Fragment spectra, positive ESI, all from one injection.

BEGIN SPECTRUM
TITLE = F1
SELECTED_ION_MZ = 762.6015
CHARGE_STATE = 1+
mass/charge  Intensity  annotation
86.0968  51  C5H12N+
184.0736  1000  C5H15NO4P+
185.0768  154
186.0774  37
313.7601  25
345.3958  24
431.1648  25
759.7771  26
END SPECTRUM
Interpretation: Fragments are those of a phosphatidylcholine. Mass fits PC 34:0, C42H84NO8P, as [M+H]+. tR 2170 s. Collision energy 30.

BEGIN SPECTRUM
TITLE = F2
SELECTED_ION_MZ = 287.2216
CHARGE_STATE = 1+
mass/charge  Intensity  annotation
55.0551  23  C4H7+
69.0707  543  C5H9+
70.0741  26
71.0499  25  C4H7O+ (piece *C(=O)C(C)C)
111.1174  1000  C8H15+
112.1207  85
199.1695  20
END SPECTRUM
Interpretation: Level 2: 2,2,4-Trimethyl-1,3-pentadienol diisobutyrate | C16H30O4 | [M+H]+ | CC(C)C(=O)OCC(C)(C)C(OC(=O)C(C)C)C(C)C. tR 2188 s. Collision energy 30.

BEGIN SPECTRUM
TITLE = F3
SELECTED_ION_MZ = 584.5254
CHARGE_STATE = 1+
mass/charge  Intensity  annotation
69.0707  161  C5H9+
71.0861  146  C5H11+
81.0706  182  C6H9+
83.0863  152  C6H11+
95.0863  182  C7H11+
97.1017  205  C7H13+
109.1015  158  C8H13+
135.1173  92  C10H15+
285.2422  1000  C17H33O3+
286.2462  168
339.2892  611
340.2937  125
549.4900  281  C35H65O4+ (H2O + NH3 lost)
550.4932  117
END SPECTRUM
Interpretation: [M+NH4]+ of DG 14:0_18:1, C35H66O5 (rule-based lipid annotation). tR 2186 s. Collision energy 30.

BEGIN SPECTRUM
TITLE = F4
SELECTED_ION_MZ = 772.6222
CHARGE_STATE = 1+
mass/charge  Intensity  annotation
86.0970  51  C5H12N+
120.9667  61
125.0000  25
164.0090  46
184.0736  1000  C5H15NO4P+
185.0773  159
186.0782  45
368.2815  23
536.2137  21
731.4965  23
END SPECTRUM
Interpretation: Lipid: PC O-36:2 (C44H86NO7P, [M+H]+). tR 2198 s. Collision energy 30.

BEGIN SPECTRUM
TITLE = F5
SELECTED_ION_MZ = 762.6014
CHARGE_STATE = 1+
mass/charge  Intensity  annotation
86.0973  55  C5H12N+
125.0004  23
184.0738  1000  C5H15NO4P+
185.0774  44
END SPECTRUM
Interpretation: [M+H]+ of PC 34:0, C42H84NO8P (rule-based lipid annotation). Sum composition; the individual chains are not resolved. tR 2205 s. Collision energy 30.

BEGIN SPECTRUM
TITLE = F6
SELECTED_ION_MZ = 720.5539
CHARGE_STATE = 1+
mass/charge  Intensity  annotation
57.0707  230  C4H9+
71.0863  255  C5H11+
81.0705  251  C6H9+
95.0860  361  C7H11+
109.1016  245  C8H13+
259.2988  175
300.8517  183
370.8776  176
531.7217  182
579.5371  1000  C37H71O4+
580.5396  291
707.9397  199
END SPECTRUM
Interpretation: Lipid: PE 34:0 (C39H78NO8P, [M+H]+). Sum composition; the individual chains are not resolved. tR 2201 s. Collision energy 30.

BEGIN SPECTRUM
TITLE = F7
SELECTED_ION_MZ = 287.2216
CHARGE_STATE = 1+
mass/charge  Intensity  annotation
55.0551  25  C4H7+
69.0708  519  C5H9+
70.0741  27
71.0500  23  C4H7O+ (piece *C(=O)C(C)C)
111.1176  1000  C8H15+
112.1208  82
199.1698  24
END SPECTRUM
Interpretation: [M+H]+, C16H30O4, C(C)(C)(COC(=O)C(C)C)C(OC(=O)C(C)C)C(C)C, 2,2,4-Trimethyl-1,3-pentadienol diisobutyrate [level 2]. tR 2209 s. Collision energy 30.

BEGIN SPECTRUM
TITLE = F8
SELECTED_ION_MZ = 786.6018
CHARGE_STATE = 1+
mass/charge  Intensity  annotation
86.0971  55  C5H12N+
95.0860  22
146.9822  51
184.0737  1000  C5H15NO4P+
185.0778  29
197.0811  49  C10H13O4+
695.4131  23
730.9468  25
END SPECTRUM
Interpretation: Composition C44H85NO8P+; not identified further. tR 2192 s. Collision energy 30.

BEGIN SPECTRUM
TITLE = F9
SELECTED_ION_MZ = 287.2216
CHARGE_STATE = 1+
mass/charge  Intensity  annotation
55.0551  26  C4H7+
69.0707  532  C5H9+
70.0740  29
71.0499  22  C4H7O+ (piece *C(=O)C(C)C)
83.0862  23
111.1174  1000  C8H15+
112.1206  89
END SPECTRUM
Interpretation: Level 2: 2,2,4-Trimethyl-1,3-pentadienol diisobutyrate | C16H30O4 | [M+H]+ | CC(C)C(=O)OCC(C)(C)C(OC(=O)C(C)C)C(C)C No standard was run, so an isomer is possible. tR 2170 s. Collision energy 30.

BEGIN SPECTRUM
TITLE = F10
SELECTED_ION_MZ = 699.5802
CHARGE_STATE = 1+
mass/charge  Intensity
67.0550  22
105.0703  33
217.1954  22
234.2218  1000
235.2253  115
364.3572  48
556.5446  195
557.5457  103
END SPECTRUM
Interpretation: Unknown. tR 2174 s. Collision energy 30.

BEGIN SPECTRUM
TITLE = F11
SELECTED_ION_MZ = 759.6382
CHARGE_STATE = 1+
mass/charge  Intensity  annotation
86.0973  70  C5H12N+
125.0003  38
184.0736  1000  C5H15NO4P+
185.0767  85
END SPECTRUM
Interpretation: Level 3: SM 38:1;O2 | C43H87N2O6P | [M+H]+. Only the total of carbons and double bonds is known. tR 2176 s. Collision energy 30.

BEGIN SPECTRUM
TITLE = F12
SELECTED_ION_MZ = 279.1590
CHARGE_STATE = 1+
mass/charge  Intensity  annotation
57.0708  89  C4H9+
135.9456  115
136.9535  25
149.0236  1000  C8H5O3+
150.0269  97
153.9561  81
160.9895  45
167.0341  24
177.9928  40
179.0005  59
191.0705  81  C11H11O3+ (C5H12O lost)
196.0032  33
209.0811  116  C11H13O4+ (C5H10 lost)
221.0472  47
END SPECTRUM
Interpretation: Likely formula C16H22O4 ([M+H]+, ion C16H23O4+). tR 2180 s. Collision energy 30.
Possible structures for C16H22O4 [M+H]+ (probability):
Dibutyl phthalate, CCCCOC(=O)c1ccccc1C(=O)OCCCC, p=30%
Diisobutyl phthalate, CC(C)COC(=O)c1ccccc1C(=O)OCC(C)C, p=9%
other, p=61%

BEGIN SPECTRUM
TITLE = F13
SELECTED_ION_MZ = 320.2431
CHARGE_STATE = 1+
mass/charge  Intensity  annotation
59.0499  44  C3H7O+
69.0707  227  C5H9+
87.0722  22
111.1174  1000  C8H15+
112.1210  72
122.9250  104
129.1277  206  C8H17O+
149.0240  111
199.1694  126  C12H23O2+
200.1726  49
203.1763  26
215.1654  35
228.1472  25
236.9496  25
END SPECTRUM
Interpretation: Likely formula C16H30O5 ([M+NH4]+, ion C16H34NO5+). tR 2199 s. Collision energy 30.

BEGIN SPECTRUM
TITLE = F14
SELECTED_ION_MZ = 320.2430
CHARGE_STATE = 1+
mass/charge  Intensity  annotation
59.0500  36
69.0708  260  C5H9+
109.1016  30
111.1174  1000  C8H15+
112.1207  77
122.9250  93
127.1124  29
129.0127  23
129.1278  215  C8H17O+
149.0239  138
199.1688  122  C12H23O2+
215.1640  36
259.7473  24
301.2791  23
END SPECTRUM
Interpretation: Likely formula C16H30O5 ([M+NH4]+, ion C16H34NO5+). tR 2180 s. Collision energy 30.

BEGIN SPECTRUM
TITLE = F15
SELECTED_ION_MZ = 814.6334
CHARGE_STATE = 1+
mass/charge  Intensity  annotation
86.0972  115  C5H12N+
109.1020  33
125.0003  37
146.9826  27
184.0738  1000  C5H15NO4P+
284.7285  24
445.0448  20
500.0600  22
504.3456  41  C26H51NO6P+
516.9428  21
554.3815  29
END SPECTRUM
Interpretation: Likely formula C46H88NO8P ([M+H]+, ion C46H89NO8P+). tR 2207 s. Collision energy 30.

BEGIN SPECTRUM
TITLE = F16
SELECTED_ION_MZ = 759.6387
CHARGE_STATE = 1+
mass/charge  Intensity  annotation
81.0705  30
86.0973  59  C5H12N+
125.0007  22
184.0738  1000  C5H15NO4P+
185.0765  24
221.2111  24
528.5142  21
617.5504  42
618.5519  46
END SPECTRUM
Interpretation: sphingomyelin; SM 38:1;O2; C43H87N2O6P; [M+H]+. Sum composition; the individual chains are not resolved. tR 2211 s. Collision energy 30.

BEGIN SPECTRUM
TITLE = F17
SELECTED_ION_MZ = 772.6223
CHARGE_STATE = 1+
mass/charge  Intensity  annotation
86.0971  69  C5H12N+
125.0002  24
184.0737  1000  C5H15NO4P+
185.0770  39
END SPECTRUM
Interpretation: [M+H]+ of PC O-36:2, C44H86NO7P (rule-based lipid annotation). Only the total of carbons and double bonds is known. tR 2176 s. Collision energy 30.

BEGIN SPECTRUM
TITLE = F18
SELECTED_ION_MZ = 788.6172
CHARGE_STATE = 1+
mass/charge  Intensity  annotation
57.0707  42  C4H9+
67.0551  37
71.0862  56  C5H11+
81.0706  51  C6H9+
83.0862  49  C6H11+
86.0971  76  C5H12N+
95.0862  74  C7H11+
97.1018  41  C7H13+
109.1023  38
184.0736  1000  C5H15NO4P+
185.0773  146
186.0784  53
605.5517  157  C39H73O4+
606.5480  79  C38H72NO4+
END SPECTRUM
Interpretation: PC 36:1, C44H86NO8P, [M+H]+; phosphatidylcholine by its class-specific fragments. tR 2188 s. Collision energy 30.

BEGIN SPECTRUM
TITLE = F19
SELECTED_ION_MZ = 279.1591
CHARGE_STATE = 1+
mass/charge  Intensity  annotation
57.0707  80  C4H9+
118.9431  31
135.9457  96
136.9532  28
149.0236  1000  C8H5O3+
150.0268  97
153.9563  86
160.9898  48
177.9926  43
179.0005  65
191.0707  75  C11H11O3+ (C5H12O lost)
196.0030  35
209.0809  115  C11H13O4+ (C5H10 lost)
221.0474  50
END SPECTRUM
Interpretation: Likely formula C16H22O4 ([M+H]+, ion C16H23O4+). Likely class: Benzene and substituted derivatives. tR 2196 s. Collision energy 30.
Possible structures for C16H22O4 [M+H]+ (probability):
Dibutyl phthalate, CCCCOC(=O)c1ccccc1C(=O)OCCCC, p=30%
Diisobutyl phthalate, CC(C)COC(=O)c1ccccc1C(=O)OCC(C)C, p=9%
other, p=61%

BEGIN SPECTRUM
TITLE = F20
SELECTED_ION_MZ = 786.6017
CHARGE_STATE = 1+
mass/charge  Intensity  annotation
86.0973  67  C5H12N+
125.0001  26
184.0736  1000  C5H15NO4P+
185.0767  32
END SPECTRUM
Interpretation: Lipid: PC 36:2 (C44H84NO8P, [M+H]+). Sum composition; the individual chains are not resolved. tR 2176 s. Collision energy 30.

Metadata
Species named by the depositors: Reticulitermes speratus
Instrument: Q Exactive
This injection: organism: Reticulitermes speratus; isolate: WMC_MT548; tissue: Worker midgut content
